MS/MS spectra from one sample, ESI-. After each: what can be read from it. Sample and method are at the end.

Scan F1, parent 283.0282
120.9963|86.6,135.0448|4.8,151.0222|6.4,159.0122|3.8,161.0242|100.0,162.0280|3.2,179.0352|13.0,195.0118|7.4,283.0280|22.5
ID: Best ion formula, uncertain: C12H11O6S-. RT 411 s. CE 30.

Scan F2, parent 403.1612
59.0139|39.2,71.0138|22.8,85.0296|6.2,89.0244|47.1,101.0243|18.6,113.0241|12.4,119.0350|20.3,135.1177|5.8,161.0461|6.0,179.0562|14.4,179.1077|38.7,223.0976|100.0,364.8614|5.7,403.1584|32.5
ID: Composition C18H27O10-; not identified further. RT 421 s. CE 30.

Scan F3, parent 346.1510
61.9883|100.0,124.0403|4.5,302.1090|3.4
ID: Composition C15H24NO8-; not identified further. RT 427 s. CE 30.

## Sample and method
Acquired on: Thermo Scientific Q Exactive Plus
